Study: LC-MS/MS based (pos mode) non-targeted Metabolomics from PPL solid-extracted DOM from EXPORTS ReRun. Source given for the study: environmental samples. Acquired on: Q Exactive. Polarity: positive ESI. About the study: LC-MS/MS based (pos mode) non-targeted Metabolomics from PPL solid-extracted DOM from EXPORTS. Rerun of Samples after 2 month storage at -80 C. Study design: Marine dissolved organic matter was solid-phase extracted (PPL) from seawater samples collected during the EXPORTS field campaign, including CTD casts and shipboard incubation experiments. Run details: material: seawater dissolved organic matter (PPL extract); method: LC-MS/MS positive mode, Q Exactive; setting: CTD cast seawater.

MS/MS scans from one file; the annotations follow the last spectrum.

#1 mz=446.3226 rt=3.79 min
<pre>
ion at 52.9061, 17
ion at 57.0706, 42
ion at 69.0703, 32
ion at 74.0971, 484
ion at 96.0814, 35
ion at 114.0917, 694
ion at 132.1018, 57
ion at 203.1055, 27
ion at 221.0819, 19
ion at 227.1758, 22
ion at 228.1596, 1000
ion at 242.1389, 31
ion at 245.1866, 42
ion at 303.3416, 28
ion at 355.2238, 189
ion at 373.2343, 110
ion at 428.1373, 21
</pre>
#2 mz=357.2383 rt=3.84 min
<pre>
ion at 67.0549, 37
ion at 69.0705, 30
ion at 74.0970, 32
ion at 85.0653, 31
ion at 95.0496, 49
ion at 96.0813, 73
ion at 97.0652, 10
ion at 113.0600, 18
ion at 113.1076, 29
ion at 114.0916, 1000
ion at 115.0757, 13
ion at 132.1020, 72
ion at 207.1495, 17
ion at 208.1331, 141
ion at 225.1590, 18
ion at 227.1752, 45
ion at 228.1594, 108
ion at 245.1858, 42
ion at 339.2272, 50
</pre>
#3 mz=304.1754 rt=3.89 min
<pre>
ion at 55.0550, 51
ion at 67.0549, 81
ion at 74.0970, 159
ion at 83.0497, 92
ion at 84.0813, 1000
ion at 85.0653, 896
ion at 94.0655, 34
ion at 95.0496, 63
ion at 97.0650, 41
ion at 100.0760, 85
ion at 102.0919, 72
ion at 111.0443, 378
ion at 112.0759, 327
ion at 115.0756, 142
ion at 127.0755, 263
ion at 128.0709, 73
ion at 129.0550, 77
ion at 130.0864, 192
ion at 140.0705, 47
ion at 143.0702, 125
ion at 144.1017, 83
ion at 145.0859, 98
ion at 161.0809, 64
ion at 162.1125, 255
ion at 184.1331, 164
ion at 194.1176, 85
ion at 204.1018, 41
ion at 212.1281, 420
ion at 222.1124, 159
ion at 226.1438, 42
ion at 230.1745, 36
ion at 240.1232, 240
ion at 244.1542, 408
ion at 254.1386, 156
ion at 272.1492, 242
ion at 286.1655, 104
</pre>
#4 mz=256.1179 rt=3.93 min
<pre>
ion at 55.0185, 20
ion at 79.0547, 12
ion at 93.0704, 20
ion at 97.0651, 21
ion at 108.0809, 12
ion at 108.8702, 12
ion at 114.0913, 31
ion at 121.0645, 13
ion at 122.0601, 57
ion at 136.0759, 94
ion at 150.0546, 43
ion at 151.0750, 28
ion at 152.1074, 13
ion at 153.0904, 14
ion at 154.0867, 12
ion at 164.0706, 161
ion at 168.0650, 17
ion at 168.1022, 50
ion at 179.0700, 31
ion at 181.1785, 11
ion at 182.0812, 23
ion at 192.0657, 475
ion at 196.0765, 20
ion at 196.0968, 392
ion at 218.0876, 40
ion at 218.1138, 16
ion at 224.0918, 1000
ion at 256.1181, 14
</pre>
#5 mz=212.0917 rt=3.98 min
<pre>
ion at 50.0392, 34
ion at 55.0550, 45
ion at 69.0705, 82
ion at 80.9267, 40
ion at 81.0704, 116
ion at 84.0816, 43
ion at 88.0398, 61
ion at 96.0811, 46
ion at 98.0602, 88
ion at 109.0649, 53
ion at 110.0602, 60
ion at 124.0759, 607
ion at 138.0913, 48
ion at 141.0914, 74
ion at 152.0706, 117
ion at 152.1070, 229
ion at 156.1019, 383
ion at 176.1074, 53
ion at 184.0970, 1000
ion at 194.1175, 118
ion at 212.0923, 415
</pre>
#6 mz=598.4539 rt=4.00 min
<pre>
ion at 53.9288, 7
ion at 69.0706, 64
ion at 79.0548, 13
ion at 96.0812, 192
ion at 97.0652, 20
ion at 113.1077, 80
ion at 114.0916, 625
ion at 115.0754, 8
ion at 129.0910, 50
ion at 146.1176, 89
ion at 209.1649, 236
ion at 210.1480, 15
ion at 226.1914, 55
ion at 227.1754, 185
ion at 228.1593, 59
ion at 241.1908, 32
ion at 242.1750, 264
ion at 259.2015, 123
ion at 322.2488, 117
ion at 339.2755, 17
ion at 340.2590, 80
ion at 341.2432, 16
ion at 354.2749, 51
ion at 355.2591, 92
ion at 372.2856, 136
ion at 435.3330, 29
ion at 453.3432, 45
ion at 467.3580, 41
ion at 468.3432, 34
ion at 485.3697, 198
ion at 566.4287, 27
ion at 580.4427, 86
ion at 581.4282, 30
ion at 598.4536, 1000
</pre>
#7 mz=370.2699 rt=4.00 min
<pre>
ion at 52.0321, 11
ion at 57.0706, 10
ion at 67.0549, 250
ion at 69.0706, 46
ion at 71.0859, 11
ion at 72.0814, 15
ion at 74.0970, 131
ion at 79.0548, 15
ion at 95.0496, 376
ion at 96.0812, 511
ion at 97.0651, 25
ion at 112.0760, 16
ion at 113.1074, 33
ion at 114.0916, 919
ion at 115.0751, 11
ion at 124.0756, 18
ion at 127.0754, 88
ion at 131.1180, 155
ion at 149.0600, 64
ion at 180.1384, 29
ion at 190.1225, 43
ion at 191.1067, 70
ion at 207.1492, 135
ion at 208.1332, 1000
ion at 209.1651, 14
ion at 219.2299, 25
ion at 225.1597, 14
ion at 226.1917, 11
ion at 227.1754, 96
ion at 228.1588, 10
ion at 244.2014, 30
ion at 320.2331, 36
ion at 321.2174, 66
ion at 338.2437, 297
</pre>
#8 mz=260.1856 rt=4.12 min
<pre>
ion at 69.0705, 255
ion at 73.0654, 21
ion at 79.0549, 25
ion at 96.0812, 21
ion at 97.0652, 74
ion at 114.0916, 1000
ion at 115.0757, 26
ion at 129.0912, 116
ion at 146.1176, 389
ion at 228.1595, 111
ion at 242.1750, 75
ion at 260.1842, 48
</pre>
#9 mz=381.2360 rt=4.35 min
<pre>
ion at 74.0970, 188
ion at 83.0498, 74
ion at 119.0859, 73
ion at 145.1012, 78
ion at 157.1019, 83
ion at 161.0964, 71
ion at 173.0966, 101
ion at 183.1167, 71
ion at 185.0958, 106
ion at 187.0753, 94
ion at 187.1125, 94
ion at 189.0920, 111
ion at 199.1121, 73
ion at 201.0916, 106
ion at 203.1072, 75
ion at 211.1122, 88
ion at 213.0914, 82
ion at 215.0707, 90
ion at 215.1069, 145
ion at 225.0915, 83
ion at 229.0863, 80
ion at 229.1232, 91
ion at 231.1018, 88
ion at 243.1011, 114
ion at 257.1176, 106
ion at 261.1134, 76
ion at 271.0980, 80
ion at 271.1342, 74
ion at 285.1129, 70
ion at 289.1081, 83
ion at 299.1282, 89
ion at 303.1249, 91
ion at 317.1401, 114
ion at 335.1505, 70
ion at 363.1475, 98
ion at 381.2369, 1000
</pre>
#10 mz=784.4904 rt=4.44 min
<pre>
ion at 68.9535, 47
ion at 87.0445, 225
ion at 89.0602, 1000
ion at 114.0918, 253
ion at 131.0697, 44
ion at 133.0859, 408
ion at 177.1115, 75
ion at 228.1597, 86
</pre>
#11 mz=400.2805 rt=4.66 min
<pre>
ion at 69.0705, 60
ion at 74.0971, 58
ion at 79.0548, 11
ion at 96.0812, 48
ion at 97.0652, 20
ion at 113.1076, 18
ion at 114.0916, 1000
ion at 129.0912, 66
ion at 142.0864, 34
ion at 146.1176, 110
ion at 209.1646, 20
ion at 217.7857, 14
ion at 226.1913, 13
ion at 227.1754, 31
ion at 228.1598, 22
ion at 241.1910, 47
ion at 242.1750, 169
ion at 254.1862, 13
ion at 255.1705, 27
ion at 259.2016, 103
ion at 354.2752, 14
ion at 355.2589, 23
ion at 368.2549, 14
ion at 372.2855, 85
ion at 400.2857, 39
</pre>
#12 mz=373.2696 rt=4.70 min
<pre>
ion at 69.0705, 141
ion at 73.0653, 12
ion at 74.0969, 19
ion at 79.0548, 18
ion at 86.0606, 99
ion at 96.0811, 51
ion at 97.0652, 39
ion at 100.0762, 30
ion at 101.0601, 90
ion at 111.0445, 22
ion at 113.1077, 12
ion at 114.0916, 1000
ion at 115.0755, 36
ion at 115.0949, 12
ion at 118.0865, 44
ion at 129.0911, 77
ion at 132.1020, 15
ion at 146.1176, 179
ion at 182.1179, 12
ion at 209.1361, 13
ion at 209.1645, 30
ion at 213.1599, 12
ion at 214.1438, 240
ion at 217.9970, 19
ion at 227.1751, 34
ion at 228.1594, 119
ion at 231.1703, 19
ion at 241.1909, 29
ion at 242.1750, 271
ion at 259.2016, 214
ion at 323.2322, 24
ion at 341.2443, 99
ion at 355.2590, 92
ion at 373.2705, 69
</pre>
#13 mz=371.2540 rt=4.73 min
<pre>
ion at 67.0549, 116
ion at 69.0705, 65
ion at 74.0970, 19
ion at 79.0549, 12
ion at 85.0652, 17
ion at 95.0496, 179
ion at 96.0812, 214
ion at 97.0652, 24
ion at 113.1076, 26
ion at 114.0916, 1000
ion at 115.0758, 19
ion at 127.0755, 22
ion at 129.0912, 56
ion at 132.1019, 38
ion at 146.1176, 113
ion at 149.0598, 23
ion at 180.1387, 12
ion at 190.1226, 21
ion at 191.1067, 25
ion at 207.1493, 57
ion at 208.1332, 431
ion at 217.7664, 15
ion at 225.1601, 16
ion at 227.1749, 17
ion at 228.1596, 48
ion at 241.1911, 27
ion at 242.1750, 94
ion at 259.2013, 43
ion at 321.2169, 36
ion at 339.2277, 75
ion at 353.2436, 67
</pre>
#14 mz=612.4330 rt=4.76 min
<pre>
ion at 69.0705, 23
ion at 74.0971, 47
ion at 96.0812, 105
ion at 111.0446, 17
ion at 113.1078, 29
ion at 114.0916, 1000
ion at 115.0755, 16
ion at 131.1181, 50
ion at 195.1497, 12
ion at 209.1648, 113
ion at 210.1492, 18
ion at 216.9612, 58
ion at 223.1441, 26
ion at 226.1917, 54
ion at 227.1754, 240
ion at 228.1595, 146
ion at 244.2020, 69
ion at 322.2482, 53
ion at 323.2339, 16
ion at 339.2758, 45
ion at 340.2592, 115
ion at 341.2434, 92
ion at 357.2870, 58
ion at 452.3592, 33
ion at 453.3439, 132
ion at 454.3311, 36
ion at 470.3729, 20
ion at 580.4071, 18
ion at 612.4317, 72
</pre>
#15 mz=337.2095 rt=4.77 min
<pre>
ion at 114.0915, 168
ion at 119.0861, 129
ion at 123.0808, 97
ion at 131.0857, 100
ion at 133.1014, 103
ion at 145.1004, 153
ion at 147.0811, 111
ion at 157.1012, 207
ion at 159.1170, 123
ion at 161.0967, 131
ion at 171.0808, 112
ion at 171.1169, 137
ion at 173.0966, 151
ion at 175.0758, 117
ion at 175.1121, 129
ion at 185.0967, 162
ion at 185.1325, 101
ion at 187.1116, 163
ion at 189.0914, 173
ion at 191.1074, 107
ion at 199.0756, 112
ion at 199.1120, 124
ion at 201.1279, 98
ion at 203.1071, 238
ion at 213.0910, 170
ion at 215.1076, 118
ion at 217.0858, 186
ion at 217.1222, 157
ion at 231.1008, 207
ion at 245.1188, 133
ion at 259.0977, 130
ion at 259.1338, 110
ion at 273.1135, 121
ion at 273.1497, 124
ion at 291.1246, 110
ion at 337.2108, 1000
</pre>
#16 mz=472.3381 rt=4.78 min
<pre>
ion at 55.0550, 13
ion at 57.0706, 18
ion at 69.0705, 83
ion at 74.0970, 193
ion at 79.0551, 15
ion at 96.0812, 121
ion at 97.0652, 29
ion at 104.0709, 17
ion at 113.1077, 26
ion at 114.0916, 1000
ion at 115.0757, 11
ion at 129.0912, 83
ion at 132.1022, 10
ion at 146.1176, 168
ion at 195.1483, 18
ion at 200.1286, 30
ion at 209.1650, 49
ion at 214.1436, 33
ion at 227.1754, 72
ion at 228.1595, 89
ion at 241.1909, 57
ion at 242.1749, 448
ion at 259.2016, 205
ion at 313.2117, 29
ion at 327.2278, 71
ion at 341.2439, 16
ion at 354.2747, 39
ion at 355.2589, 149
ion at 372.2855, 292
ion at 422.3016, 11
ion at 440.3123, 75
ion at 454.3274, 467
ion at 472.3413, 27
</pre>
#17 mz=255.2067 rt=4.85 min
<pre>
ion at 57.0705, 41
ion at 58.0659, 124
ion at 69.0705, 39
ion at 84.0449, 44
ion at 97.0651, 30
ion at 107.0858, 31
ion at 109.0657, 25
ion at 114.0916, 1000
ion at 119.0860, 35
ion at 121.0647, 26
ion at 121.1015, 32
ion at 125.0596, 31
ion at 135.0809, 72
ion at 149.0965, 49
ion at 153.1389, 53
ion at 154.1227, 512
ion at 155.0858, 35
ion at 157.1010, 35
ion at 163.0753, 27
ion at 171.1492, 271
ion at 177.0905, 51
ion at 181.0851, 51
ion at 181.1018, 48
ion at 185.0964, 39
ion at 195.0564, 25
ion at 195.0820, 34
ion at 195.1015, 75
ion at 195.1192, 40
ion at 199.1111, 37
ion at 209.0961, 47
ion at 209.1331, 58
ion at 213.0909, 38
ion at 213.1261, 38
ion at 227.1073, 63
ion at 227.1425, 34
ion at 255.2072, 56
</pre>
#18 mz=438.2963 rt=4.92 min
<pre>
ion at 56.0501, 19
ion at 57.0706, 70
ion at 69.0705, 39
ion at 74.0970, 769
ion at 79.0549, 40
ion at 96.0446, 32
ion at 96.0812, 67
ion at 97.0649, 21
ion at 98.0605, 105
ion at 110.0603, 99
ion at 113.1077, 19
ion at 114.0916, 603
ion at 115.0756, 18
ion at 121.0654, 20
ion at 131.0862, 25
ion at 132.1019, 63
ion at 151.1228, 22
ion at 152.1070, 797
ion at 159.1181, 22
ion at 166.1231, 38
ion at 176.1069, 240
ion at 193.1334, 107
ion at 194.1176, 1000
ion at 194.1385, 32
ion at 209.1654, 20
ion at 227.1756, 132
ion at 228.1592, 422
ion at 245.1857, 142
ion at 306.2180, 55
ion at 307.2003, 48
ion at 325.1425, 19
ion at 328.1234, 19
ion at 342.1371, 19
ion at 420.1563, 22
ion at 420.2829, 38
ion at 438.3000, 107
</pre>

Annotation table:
1 (446.3226): C22H44N3O6+; most likely C22H40N2O6 as [M+NH4]+. No structure assigned. Class: Fatty Acyls.
Assigned peaks: 373.2343 C18H33N2O6+; 245.1866 C12H25N2O3+; 228.1596 C12H22NO3+; 132.1018 C6H14NO2+; 114.0917 C6H12NO+; 74.0971 C4H12N+; 57.0706 C4H9+
Ranked candidates for C22H40N2O6 [M+NH4]+: CC(C)(C)OC(=O)CCCCC(=O)NCCCCCC(=O)NCCCCCC(=O)O (in silico) (0.14); something else (0.86)
2 (357.2383): C18H33N2O5+; most likely C18H32N2O5 as [M+H]+. No structure assigned.
Assigned peaks: 245.1858 C12H25N2O3+; 228.1594 C12H22NO3+; 227.1752 C12H23N2O2+; 208.1331 C12H18NO2+; 132.1020 C6H14NO2+; 114.0916 C6H12NO+; 96.0813 C6H10N+; 95.0496 C6H7O+
Ranked candidates for C18H32N2O5 [M+H]+: CC(=O)CCCC(=O)NCCCCCC(=O)NCCCCCC(=O)O (in silico) (0.19); something else (0.81)
3 (304.1754): The ion is C14H26NO6+.
Assigned peaks: 286.1655 C14H24NO5+; 272.1492 C13H22NO5+; 254.1386 C13H20NO4+; 244.1542 C12H22NO4+; 240.1232 C12H18NO4+; 226.1438 C12H20NO3+; 222.1124 C12H16NO3+; 212.1281 C11H18NO3+; 204.1018 C12H14NO2+; 194.1176 C11H16NO2+; 184.1331 C10H18NO2+; 162.1125 C7H16NO3+; 161.0809 C7H13O4+; 145.0859 C7H13O3+; 144.1017 C7H14NO2+; 143.0702 C7H11O3+; 140.0705 C7H10NO2+; 130.0864 C6H12NO2+; 129.0550 C6H9O3+; 128.0709 C6H10NO2+; 127.0755 C7H11O2+; 115.0756 C6H11O2+; 112.0759 C6H10NO+; 111.0443 C6H7O2+; 102.0919 C5H12NO+; 100.0760 C5H10NO+; 97.0650 C6H9O+; 95.0496 C6H7O+; 85.0653 C5H9O+; 84.0813 C5H10N+; 83.0497 C5H7O+; 74.0970 C4H12N+; 67.0549 C5H7+; 55.0550 C4H7+
4 (256.1179): C12H18NO5+; most likely C12H17NO5 as [M+H]+. No structure assigned.
Assigned peaks: 256.1181 precursor; 224.0918 C11H14NO4+; 196.0968 C10H14NO3+; 192.0657 C10H10NO3+; 168.1022 C9H14NO2+; 164.0706 C9H10NO2+; 150.0546 C8H8NO2+; 136.0759 C8H10NO+; 122.0601 C7H8NO+
Ranked candidates for C12H17NO5 [M+H]+: COC(=O)CCC1(C)C=C(CC(=O)OC)NC1=O (0.08); COC(=O)C=C1CNC(=O)C1(C)CCC(=O)OC (0.06); COC(=O)CCC1C(=O)NC2(C)OC(=O)CC12C (0.04); something else (0.82)
5 (212.0917): The ion is C10H14NO4+.
Assigned peaks: 212.0923 precursor; 184.0970 C9H14NO3+; 156.1019 C8H14NO2+; 152.0706 C8H10NO2+; 141.0914 C8H13O2+; 138.0913 C8H12NO+; 124.0759 C7H10NO+; 110.0602 C6H8NO+; 109.0649 C7H9O+; 98.0602 C5H8NO+; 96.0811 C6H10N+; 88.0398 C3H6NO2+; 84.0816 C5H10N+; 81.0704 C6H9+; 69.0705 C5H9+; 55.0550 C4H7+
6 (598.4539): C31H60N5O6+; most likely C31H59N5O6 as [M+H]+. No structure assigned.
Assigned peaks: 598.4536 precursor; 581.4282 C31H57N4O6+; 566.4287 C30H56N5O5+; 468.3432 C25H46N3O5+; 435.3330 C24H43N4O3+; 259.2015 C13H27N2O3+; 242.1750 C13H24NO3+; 228.1593 C12H22NO3+; 227.1754 C12H23N2O2+; 226.1914 C12H24N3O+; 209.1649 C12H21N2O+; 146.1176 C7H16NO2+; 129.0910 C7H13O2+; 114.0916 C6H12NO+; 113.1077 C6H13N2+; 96.0812 C6H10N+; 69.0706 C5H9+
Ranked candidates for C31H59N5O6 [M+H]+: COC(=O)CCCCCNC(=O)CCCCCNC(=O)CCCCCNC(=O)CCCCCNC(=O)CCCCCN (in silico) (0.18); something else (0.82)
7 (370.2699): C19H36N3O4+; most likely C19H35N3O4 as [M+H]+. No structure assigned.
Assigned peaks: 321.2174 C18H29N2O3+; 227.1754 C12H23N2O2+; 208.1332 C12H18NO2+; 207.1492 C12H19N2O+; 191.1067 C12H15O2+; 190.1225 C12H16NO+; 149.0600 C9H9O2+; 131.1180 C6H15N2O+; 127.0754 C7H11O2+; 114.0916 C6H12NO+; 96.0812 C6H10N+; 95.0496 C6H7O+; 74.0970 C4H12N+; 69.0706 C5H9+; 67.0549 C5H7+
8 (260.1856): The ion is C13H26NO4+. Class: Fatty Acyls.
Assigned peaks: 260.1842 precursor; 242.1750 C13H24NO3+; 228.1595 C12H22NO3+; 146.1176 C7H16NO2+; 129.0912 C7H13O2+; 114.0916 C6H12NO+; 97.0652 C6H9O+; 69.0705 C5H9+
9 (381.2360): C18H34N2NaO5+; most likely C18H34N2O5 as [M+Na]+. No structure assigned. Class: Fatty Acyls. Another ion of the same compound would help confirm this.
Assigned peaks: 381.2369 precursor; 229.1232 C15H17O2+; 211.1122 C15H15O+; 203.1072 C13H15O2+; 201.0916 C13H13O2+; 199.1121 C14H15O+; 189.0920 C12H13O2+; 187.1125 C13H15O+; 187.0753 C12H11O2+; 185.0958 C13H13O+; 183.1167 C14H15+; 173.0966 C12H13O+; 161.0964 C11H13O+; 157.1019 C12H13+; 145.1012 C11H13+; 119.0859 C9H11+; 83.0498 C5H7O+; 74.0970 C4H12N+
10 (784.4904): The ion is C34H74NO18+. Class: Organooxygen compounds.
Assigned peaks: 228.1597 C12H22NO3+; 133.0859 C6H13O3+; 131.0697 C6H11O3+; 89.0602 C4H9O2+; 87.0445 C4H7O2+
11 (400.2805): C20H38N3O5+; most likely C20H37N3O5 as [M+H]+. No structure assigned.
Assigned peaks: 400.2857 precursor; 259.2016 C13H27N2O3+; 242.1750 C13H24NO3+; 241.1910 C13H25N2O2+; 146.1176 C7H16NO2+; 129.0912 C7H13O2+; 114.0916 C6H12NO+; 96.0812 C6H10N+; 74.0971 C4H12N+; 69.0705 C5H9+
Ranked candidates for C20H37N3O5 [M+H]+: COC(=O)CCCCCNC(=O)CCCCCNC(=O)CCCCCNC=O (in silico) (0.17); something else (0.83)
12 (373.2696): C19H37N2O5+; most likely C19H36N2O5 as [M+H]+. No structure assigned. Class: Fatty Acyls.
Assigned peaks: 373.2705 precursor; 341.2443 C18H33N2O4+; 259.2016 C13H27N2O3+; 242.1750 C13H24NO3+; 228.1594 C12H22NO3+; 214.1438 C11H20NO3+; 146.1176 C7H16NO2+; 129.0911 C7H13O2+; 118.0865 C5H12NO2+; 114.0916 C6H12NO+; 101.0601 C5H9O2+; 96.0811 C6H10N+; 86.0606 C4H8NO+; 69.0705 C5H9+
13 (371.2540): C19H35N2O5+; most likely C19H34N2O5 as [M+H]+. No structure assigned.
Assigned peaks: 353.2436 C19H33N2O4+; 242.1750 C13H24NO3+; 228.1596 C12H22NO3+; 208.1332 C12H18NO2+; 207.1493 C12H19N2O+; 146.1176 C7H16NO2+; 129.0912 C7H13O2+; 114.0916 C6H12NO+; 96.0812 C6H10N+; 95.0496 C6H7O+; 69.0705 C5H9+; 67.0549 C5H7+
14 (612.4330): C31H58N5O7+; most likely C31H57N5O7 as [M+H]+. No structure assigned.
Assigned peaks: 612.4317 precursor; 453.3439 C24H45N4O4+; 357.2870 C18H37N4O3+; 339.2758 C18H35N4O2+; 244.2020 C12H26N3O2+; 228.1595 C12H22NO3+; 227.1754 C12H23N2O2+; 226.1917 C12H24N3O+; 209.1648 C12H21N2O+; 131.1181 C6H15N2O+; 114.0916 C6H12NO+; 96.0812 C6H10N+; 74.0971 C4H12N+
Ranked candidates for C31H57N5O7 [M+H]+: COC(=O)CCCCC(=O)NCCCCCC(=O)NCCCCCC(=O)NCCCCCC(=O)NCCCCCC(N)=O (in silico) (0.10); something else (0.90)
15 (337.2095): C16H30N2NaO4+; most likely C16H30N2O4 as [M+Na]+. No structure assigned. Another ion of the same compound would help confirm this.
Assigned peaks: 337.2108 precursor; 217.1222 C14H17O2+; 203.1071 C13H15O2+; 201.1279 C14H17O+; 199.1120 C14H15O+; 187.1116 C13H15O+; 185.1325 C14H17+; 185.0967 C13H13O+; 175.1121 C12H15O+; 175.0758 C11H11O2+; 173.0966 C12H13O+; 171.1169 C13H15+; 171.0808 C12H11O+; 161.0967 C11H13O+; 159.1170 C12H15+; 157.1012 C12H13+; 147.0811 C10H11O+; 133.1014 C10H13+; 131.0857 C10H11+; 123.0808 C8H11O+; 119.0861 C9H11+; 114.0915 C6H12NO+
16 (472.3381): C24H46N3O6+; most likely C24H45N3O6 as [M+H]+. No structure assigned.
Assigned peaks: 472.3413 precursor; 440.3123 C23H42N3O5+; 327.2278 C17H31N2O4+; 259.2016 C13H27N2O3+; 242.1749 C13H24NO3+; 241.1909 C13H25N2O2+; 228.1595 C12H22NO3+; 227.1754 C12H23N2O2+; 209.1650 C12H21N2O+; 146.1176 C7H16NO2+; 129.0912 C7H13O2+; 114.0916 C6H12NO+; 96.0812 C6H10N+; 74.0970 C4H12N+; 69.0705 C5H9+
17 (255.2067): The ion is C14H27N2O2+. Class: Fatty Acyls.
Assigned peaks: 255.2072 precursor; 171.1492 C9H19N2O+; 154.1227 C9H16NO+; 153.1389 C9H17N2+; 135.0809 C9H11O+; 114.0916 C6H12NO+; 84.0449 C4H6NO+; 58.0659 C3H8N+; 57.0705 C4H9+
18 (438.2963): The ion is C23H40N3O5+.
Assigned peaks: 438.3000 precursor; 306.2180 C17H28N3O2+; 245.1857 C12H25N2O3+; 228.1592 C12H22NO3+; 227.1756 C12H23N2O2+; 194.1176 C11H16NO2+; 193.1334 C11H17N2O+; 176.1069 C11H14NO+; 152.1070 C9H14NO+; 132.1019 C6H14NO2+; 114.0916 C6H12NO+; 110.0603 C6H8NO+; 98.0605 C5H8NO+; 96.0812 C6H10N+; 74.0970 C4H12N+; 57.0706 C4H9+
